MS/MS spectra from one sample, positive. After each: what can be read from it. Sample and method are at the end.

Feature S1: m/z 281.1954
59.0496 Th / 100 C3H7O+
89.0597 Th / 49 C4H9O2+
101.0597 Th / 5
103.0753 Th / 36 C5H11O2+
147.1015 Th / 14 C7H15O3+
161.1172 Th / 4 C8H17O3+
Annotation: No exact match. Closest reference: 2,5,8,11,14-Pentaoxahexadecan-16-ol, COCCOCCOCCOCCOCCO ([M+H]+ 253.1646), shifted by +28.0313 (+C2H4). Ion C13H29O6+, neutral C13H28O6. The scaffold is a hypothesis. RT 2.7 min.

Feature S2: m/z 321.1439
70.0654 Th / 13 C4H8N+
96.0443 Th / 16 C5H6NO+
103.0541 Th / 6 C8H7+
114.0549 Th / 35 C5H8NO2+
120.0807 Th / 85 C8H10N+
121.0647 Th / 25 C8H9O+
131.0491 Th / 13 C9H7O+
146.0964 Th / 61 C10H12N+
163.0753 Th / 9 C10H11O2+
172.0757 Th / 11 C11H10NO+
180.1019 Th / 11 C10H14NO2+
182.0598 Th / 11
200.0705 Th / 100 C12H10NO2+
201.1019 Th / 10 C12H13N2O+
206.1175 Th / 57 C12H16NO2+
228.0656 Th / 8 C13H10NO3+
243.1126 Th / 43 C14H15N2O2+
260.0913 Th / 33 C14H14NO4+
261.1229 Th / 71 C14H17N2O3+
262.1265 Th / 6
303.1330 Th / 10 C16H19N2O4+
321.1444 Th / 11 C16H21N2O5+ (precursor)
Annotation: Ion C16H21N2O5+, likely [M+H]+ of C16H20N2O5; structure open. Class: Carboxylic acids and derivatives. RT 2.9 min.

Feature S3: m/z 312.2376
59.0496 Th / 100 C3H7O+
70.0654 Th / 8
89.0598 Th / 11 C4H9O2+
101.0597 Th / 9 C5H9O2+
103.0753 Th / 56 C5H11O2+
117.0908 Th / 17 C6H13O2+
161.1173 Th / 13 C8H17O3+
266.9106 Th / 4
295.2113 Th / 13 C14H31O6+
Annotation: Ion C14H34NO6+, likely [M+NH4]+ of C14H30O6; structure open. Class: Organooxygen compounds. RT 3.0 min.
Possible structures for C14H30O6 [M+NH4]+ (probability): COCCOCCCOCCCOCCOCCOC (in silico) (20%); none of these (80%)

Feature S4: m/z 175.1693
55.0547 Th / 38 C4H7+
57.0704 Th / 14 C4H9+
69.0701 Th / 32 C5H9+
71.0858 Th / 4 C5H11+
83.0856 Th / 100 C6H11+
97.1011 Th / 29 C7H13+
125.0026 Th / 9
151.9381 Th / 4
166.0290 Th / 5
Annotation: Ion C10H23O2+, likely [M+H]+ of C10H22O2; structure open. Class: Fatty Acyls. RT 3.9 min.
Possible structures for C10H22O2 [M+H]+ (probability): 1,10-Decanediol, OCCCCCCCCCCO (7%); 3,7-dimethyloctane-1,7-diol, CC(CCO)CCCC(C)(C)O (4%); none of these (89%)

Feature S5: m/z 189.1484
71.0494 Th / 22 C4H7O+
81.0701 Th / 34 C6H9+
86.0965 Th / 5
88.9528 Th / 7
93.0700 Th / 46 C7H9+
107.0854 Th / 45 C8H11+
109.1013 Th / 16 C8H13+
135.1169 Th / 41 C10H15+
137.9871 Th / 4
148.9772 Th / 6
153.1275 Th / 100 C10H17O+
166.9889 Th / 26
Annotation: Ion C10H21O3+, likely [M+H]+ of C10H20O3; structure open. RT 2.7 min.
Possible structures for C10H20O3 [M+H]+ (probability): p-Menthane-1,2,8-triol, CC(C)(O)C1CCC(C)(O)C(O)C1 (4%); 2,6-Dimethyl-7-octene-2,3,6-triol, C=CC(C)(O)CCC(O)C(C)(C)O (4%); p-menthane-2,8,9-triol, CC1CCC(C(C)(O)CO)CC1O (3%); none of these (89%)

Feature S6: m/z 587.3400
60.0448 Th / 33 C2H6NO+
70.0654 Th / 92 C4H8N+
86.0965 Th / 82 C5H12N+
157.0973 Th / 65 C7H13N2O2+
167.0814 Th / 24 C8H11N2O2+
173.1284 Th / 20 C8H17N2O2+
185.0920 Th / 87 C8H13N2O3+
199.1814 Th / 11 C11H23N2O+
201.1226 Th / 18 C9H17N2O3+
203.1386 Th / 15 C9H19N2O3+
236.1030 Th / 18 C11H14N3O3+
254.1134 Th / 100 C11H16N3O4+
272.1237 Th / 48 C11H18N3O5+
280.1648 Th / 14 C14H22N3O3+
339.2033 Th / 18 C16H27N4O4+
349.1874 Th / 23
357.2138 Th / 21
367.1980 Th / 51
385.2079 Th / 48 C17H29N4O6+
470.2953 Th / 17 C22H40N5O6+
480.2810 Th / 11 C23H38N5O6+
498.2927 Th / 25 C23H40N5O7+
Annotation: Ion C26H47N6O9+, likely [M+H]+ of C26H46N6O9; structure open. Class: Polypeptides. RT 2.8 min.

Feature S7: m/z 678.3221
70.0654 Th / 27 C4H8N+
147.9408 Th / 4
236.9903 Th / 4
291.9882 Th / 4
306.1439 Th / 6
388.1949 Th / 49
416.1922 Th / 7
434.2012 Th / 30
531.2534 Th / 41
615.0022 Th / 5
678.3214 Th / 100 C32H45N7NaO8+ (precursor)
Annotation: Ion C32H45N7NaO8+, likely [M+Na]+ of C32H45N7O8; structure open. Class: Polypeptides. RT 2.8 min.

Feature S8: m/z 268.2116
59.0496 Th / 88 C3H7O+
69.0702 Th / 7 C5H9+
70.0655 Th / 5
73.0650 Th / 100 C4H9O+
86.0964 Th / 37
87.0806 Th / 45 C5H11O+
89.0597 Th / 88 C4H9O2+
103.0753 Th / 17 C5H11O2+
117.0910 Th / 66 C6H13O2+
120.0807 Th / 6
129.1021 Th / 17
131.1068 Th / 28 C7H15O2+
133.0862 Th / 14 C6H13O3+
147.1014 Th / 14 C7H15O3+
175.1332 Th / 7 C9H19O3+
195.1227 Th / 24 C8H19O5+
197.1026 Th / 4
232.1400 Th / 5
251.1855 Th / 33 C12H27O5+
Annotation: The ion is C12H30NO5+. Class: Organooxygen compounds. RT 3.0 min.

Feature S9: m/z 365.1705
70.0654 Th / 7 C4H8N+
96.0808 Th / 5 C6H10N+
98.0600 Th / 55 C5H8NO+
114.0913 Th / 21 C6H12NO+
120.0807 Th / 70 C8H10N+
121.0648 Th / 5 C8H9O+
140.0705 Th / 60 C7H10NO2+
158.0812 Th / 100 C7H12NO3+
159.0843 Th / 4
163.0752 Th / 5 C10H11O2+
172.0970 Th / 5
180.1018 Th / 85 C10H14NO2+
181.1053 Th / 5
200.0706 Th / 15 C12H10NO2+
245.1284 Th / 6 C14H17N2O2+
260.0914 Th / 6 C14H14NO4+
305.1485 Th / 24 C16H21N2O4+
347.1603 Th / 5 C18H23N2O5+
365.1700 Th / 17 C18H25N2O6+ (precursor)
Annotation: Level 3: related to the [M+H]+ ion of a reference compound, COC(=O)C(Cc1ccccc1)NC(=O)C(CC(=O)O)NCC(C)O, with +C (+12.0000 Da). Likely C18H24N2O6, observed as [M+H]+. RT 2.9 min.

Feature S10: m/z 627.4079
70.0654 Th / 88 C4H8N+
72.0812 Th / 17 C4H10N+
86.0965 Th / 70 C5H12N+
169.1336 Th / 35 C9H17N2O+
183.1491 Th / 43 C10H19N2O+
185.1648 Th / 18 C10H21N2O+
197.1285 Th / 80 C10H17N2O2+
198.1322 Th / 4
211.1442 Th / 96 C11H19N2O2+
213.1597 Th / 18 C11H21N2O2+
310.2119 Th / 100 C16H28N3O3+
310.2452 Th / 6 C12H32N5O4+
381.2865 Th / 29
409.2809 Th / 40
423.2961 Th / 14
522.3622 Th / 6
627.4083 Th / 10 C30H55N6O8+ (precursor)
Annotation: Ion C30H55N6O8+, likely [M+H]+ of C30H54N6O8; structure open. RT 3.1 min.

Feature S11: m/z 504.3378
59.0496 Th / 12 C3H7O+
70.0654 Th / 30
87.0442 Th / 9 C4H7O2+
89.0597 Th / 100 C4H9O2+
103.0753 Th / 6 C5H11O2+
133.0859 Th / 69 C6H13O3+
147.1015 Th / 9 C7H15O3+
177.1122 Th / 16 C8H17O4+
Annotation: The ion is C22H50NO11+. Class: Organooxygen compounds. RT 3.1 min.

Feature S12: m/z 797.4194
70.0655 Th / 100 C4H8N+
98.0602 Th / 16 C5H8NO+
126.0550 Th / 10 C6H8NO2+
127.0866 Th / 53 C6H11N2O+
136.0756 Th / 10 C8H10NO+
155.0816 Th / 72 C7H11N2O2+
194.0924 Th / 21 C9H12N3O2+
229.1546 Th / 71 C11H21N2O3+
233.1284 Th / 8 C13H17N2O2+
252.1329 Th / 7
286.1761 Th / 11
300.1347 Th / 33 C16H18N3O3+
367.2002 Th / 7
383.2291 Th / 24
450.4990 Th / 5
480.2817 Th / 93
481.2868 Th / 8
Annotation: Ion C39H57N8O10+, likely [M+H]+ of C39H56N8O10; structure open. Class: Polypeptides. RT 3.1 min.

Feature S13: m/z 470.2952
51.0803 Th / 4
61.9709 Th / 5
73.0291 Th / 5 C3H5O2+
86.0966 Th / 6
89.0596 Th / 31 C4H9O2+
133.0855 Th / 10 C6H13O3+
137.0597 Th / 5 C8H9O2+
198.0824 Th / 5
215.1278 Th / 100 C11H19O4+
430.1973 Th / 6
Annotation: Ion C21H44NO10+, likely [M+NH4]+ of C21H40O10; structure open. RT 3.9 min.
Possible structures for C21H40O10 [M+NH4]+ (probability): O=C(O)CCCCCCCC(=O)OCCOCCOCCOCCOCCOCCO (in silico) (21%); none of these (79%)

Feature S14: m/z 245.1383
55.0547 Th / 20 C4H7+
57.0340 Th / 14 C3H5O+
67.0545 Th / 13 C5H7+
69.0339 Th / 6 C4H5O+
69.0701 Th / 4 C5H9+
79.0545 Th / 8 C6H7+
81.0701 Th / 8 C6H9+
83.0856 Th / 24 C6H11+
93.0698 Th / 4 C7H9+
97.1012 Th / 84 C7H13+
107.0855 Th / 21 C8H11+
125.0961 Th / 100 C8H13O+
135.0802 Th / 9 C9H11O+
143.1066 Th / 7 C8H15O2+
153.0910 Th / 8 C9H13O2+
171.1015 Th / 13 C9H15O3+
189.1122 Th / 78 C9H17O4+
227.1279 Th / 32 C12H19O4+
245.1382 Th / 59 C12H21O5+ (precursor)
Annotation: The ion is C12H21O5+. RT 3.1 min.

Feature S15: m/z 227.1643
71.0494 Th / 20 C4H7O+
81.0699 Th / 40 C6H9+
84.9597 Th / 21
95.0849 Th / 13 C7H11+
99.0439 Th / 18 C5H7O2+
99.0806 Th / 15 C6H11O+
107.0857 Th / 10 C8H11+
109.1012 Th / 100 C8H13+
123.0803 Th / 41 C8H11O+
125.0960 Th / 21 C8H13O+
127.1118 Th / 43 C8H15O+
133.1008 Th / 19 C10H13+
137.1325 Th / 24 C10H17+
151.1117 Th / 48 C10H15O+
162.0071 Th / 23
163.9403 Th / 31
173.1328 Th / 16 C13H17+
181.9504 Th / 23
182.1172 Th / 28
191.1433 Th / 19 C13H19O+
208.1697 Th / 25
209.1537 Th / 44 C13H21O2+
Annotation: The ion is C13H23O3+. RT 3.0 min.

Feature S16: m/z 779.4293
70.0654 Th / 100 C4H8N+
84.0445 Th / 15 C4H6NO+
86.0965 Th / 8 C5H12N+
101.0710 Th / 34 C4H9N2O+
132.1021 Th / 18 C6H14NO2+
169.1338 Th / 18 C9H17N2O+
197.1282 Th / 10 C10H17N2O2+
199.1076 Th / 32 C9H15N2O3+
209.0924 Th / 11 C10H13N2O3+
227.1029 Th / 63
229.1546 Th / 31 C11H21N2O3+
244.1290 Th / 12 C10H18N3O4+
339.2025 Th / 11
355.1615 Th / 67
356.1638 Th / 5
551.2839 Th / 10
583.3079 Th / 16
Annotation: Ion C36H59N8O11+, likely [M+H]+ of C36H58N8O11; structure open. RT 2.7 min.

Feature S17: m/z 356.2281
59.0496 Th / 9 C3H7O+
70.0654 Th / 7
87.0441 Th / 100 C4H7O2+
89.0597 Th / 17 C4H9O2+
101.0598 Th / 14 C5H9O2+
103.0390 Th / 11 C4H7O3+
103.0754 Th / 4 C5H11O2+
117.0547 Th / 6 C5H9O3+
117.0698 Th / 7 C9H9+
133.0858 Th / 7 C6H13O3+
339.2003 Th / 4 C15H31O8+
Annotation: Ion C15H34NO8+, likely [M+NH4]+ of C15H30O8; structure open. RT 2.9 min.

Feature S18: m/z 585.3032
70.0654 Th / 100 C4H8N+
84.0445 Th / 26 C4H6NO+
98.0599 Th / 17 C5H8NO+
101.0710 Th / 35 C4H9N2O+
115.0866 Th / 17 C5H11N2O+
120.0806 Th / 10 C8H10N+
126.0548 Th / 15 C6H8NO2+
166.0865 Th / 16 C9H12NO2+
167.1179 Th / 6 C9H15N2O+
181.0968 Th / 11 C9H13N2O2+
195.1129 Th / 9 C10H15N2O2+
198.1236 Th / 10 C9H16N3O2+
208.1083 Th / 5 C10H14N3O2+
209.0918 Th / 7 C10H13N2O3+
226.1188 Th / 32 C10H16N3O3+
263.1386 Th / 37 C14H19N2O3+
305.1596 Th / 15
323.1710 Th / 21 C15H23N4O4+
373.1868 Th / 9 C19H25N4O4+
585.3030 Th / 35 C29H41N6O7+ (precursor)
Annotation: Ion C29H41N6O7+, likely [M+H]+ of C29H40N6O7; structure open. RT 2.7 min.
Possible structures for C29H40N6O7 [M+H]+ (probability): NC(=O)CCC(NC(=O)C1CCCN1C(=O)C1CCCN1)C(=O)N1CCCC1C(=O)NC(Cc1ccccc1)C(=O)O (in silico) (22%); none of these (78%)

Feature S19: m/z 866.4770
70.0654 Th / 100 C4H8N+
84.0445 Th / 15 C4H6NO+
98.0602 Th / 7 C5H8NO+
101.0709 Th / 31 C4H9N2O+
115.0867 Th / 11 C5H11N2O+
120.0808 Th / 7 C8H10N+
126.0549 Th / 12 C6H8NO2+
141.1022 Th / 9 C7H13N2O+
166.0863 Th / 12 C9H12NO2+
167.1175 Th / 7 C9H15N2O+
169.0973 Th / 11 C8H13N2O2+
181.0973 Th / 8 C9H13N2O2+
183.1492 Th / 20 C10H19N2O+
195.1133 Th / 7 C10H15N2O2+
211.1443 Th / 15 C11H19N2O2+
212.1387 Th / 7 C10H18N3O2+
226.1187 Th / 27 C10H16N3O3+
263.1388 Th / 26 C14H19N2O3+
305.1601 Th / 11
323.1709 Th / 27
379.2330 Th / 7
585.3035 Th / 29
Annotation: Ion C43H64N9O10+, likely [M+H]+ of C43H63N9O10; structure open. RT 3.3 min.

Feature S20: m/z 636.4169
70.0654 Th / 30
73.0651 Th / 70 C4H9O+
87.0442 Th / 16 C4H7O2+
89.0598 Th / 100 C4H9O2+
117.0911 Th / 85 C6H13O2+
133.0859 Th / 58 C6H13O3+
161.1174 Th / 18 C8H17O3+
177.1126 Th / 19 C8H17O4+
Annotation: The ion is C28H62NO14+. Class: Organooxygen compounds. RT 3.5 min.

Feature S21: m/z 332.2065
89.0597 Th / 56 C4H9O2+
93.0698 Th / 16 C7H9+
121.0648 Th / 100 C8H9O+
133.0859 Th / 35 C6H13O3+
147.0801 Th / 4 C10H11O+
149.0599 Th / 10 C9H9O2+
165.0909 Th / 38 C10H13O2+
209.1175 Th / 14
315.1805 Th / 25 C16H27O6+
Annotation: The ion is C16H30NO6+. Class: Phenol ethers. RT 3.8 min.

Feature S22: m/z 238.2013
59.0497 Th / 4 C3H7O+
73.0651 Th / 100 C4H9O+
131.1067 Th / 19
221.1744 Th / 4 C11H25O4+
Annotation: Ion C11H28NO4+, likely [M+NH4]+ of C11H24O4; structure open. Class: Organooxygen compounds. RT 3.5 min.
Possible structures for C11H24O4 [M+NH4]+ (probability): 1-methoxy-3-[3-(3-methoxypropoxy)propoxy]propane, COCCCOCCCOCCCOC (12%); CCOC(C)OCC(C)OC(C)OCC (8%); 1-methoxy-2-[2-(2-methoxypropoxy)propoxy]propane, COCC(C)OCC(C)OCC(C)OC (5%); COCC(C)OCC(C)OC(C)COC (in silico) (4%); none of these (71%)

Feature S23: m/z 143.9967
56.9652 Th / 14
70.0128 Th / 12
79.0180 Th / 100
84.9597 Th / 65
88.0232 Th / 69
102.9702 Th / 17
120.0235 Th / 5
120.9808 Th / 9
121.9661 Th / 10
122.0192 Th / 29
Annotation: No annotation. RT 3.9 min.

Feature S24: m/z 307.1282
70.0654 Th / 10
102.0550 Th / 7
120.0807 Th / 13 C8H10N+
121.0649 Th / 11 C8H9O+
131.0491 Th / 8 C9H7O+
132.0808 Th / 95 C9H10N+
158.0965 Th / 13
164.1069 Th / 17
192.1017 Th / 33 C11H14NO2+
200.0704 Th / 8 C12H10NO2+
247.1074 Th / 100 C13H15N2O3+
248.1106 Th / 4
Annotation: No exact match. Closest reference: 3-amino-4-((1-methoxy-1-oxo-3-phenylpropan-2-yl)amino)-2-oxobutanoic acid, COC(=O)C(Cc1ccccc1)NCC(N)C(=O)C(=O)O ([M+H]+ 295.1288), shifted by +12.0000 (+C). Likely C15H18N2O5, observed as [M+H]+. The link is tentative. RT 2.7 min.

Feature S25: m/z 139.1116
55.0183 Th / 5 C3H3O+
55.0547 Th / 26 C4H7+
56.9652 Th / 68
57.0339 Th / 5 C3H5O+
67.0545 Th / 19 C5H7+
69.0338 Th / 3 C4H5O+
69.0701 Th / 70 C5H9+
74.0966 Th / 18
79.0544 Th / 19 C6H7+
81.0700 Th / 49 C6H9+
83.0492 Th / 12 C5H7O+
83.0856 Th / 4 C6H11+
93.0699 Th / 55 C7H9+
95.0855 Th / 55 C7H11+
97.0647 Th / 21 C6H9O+
97.1012 Th / 11 C7H13+
97.9913 Th / 3
111.1168 Th / 7 C8H15+
116.9654 Th / 4
121.1011 Th / 56 C9H13+
122.1045 Th / 3
139.1117 Th / 100 C9H15O+ (precursor)
Annotation: The ion is C9H15O+. RT 3.3 min.
Possible structures (probability): Trans,cis-2,6-Nonadienal, CCC=CCCC=CC=O as [M+H]+ (10%); 4-Hydroxynonenal, CCCCCC(O)C=CC=O as [M+H-H2O]+ (5%); 2-prop-2-enylcyclohexan-1-one, C=CCC1CCCCC1=O as [M+H]+ (3%); none of these (82%)

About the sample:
Organism or sample type: Homo sapiens
Acquired on: Q Exactive
Material: saliva
Extract: 80% methanol
Time: 12:00 h
Dataset: SEED - Saliva Dataset
Accession: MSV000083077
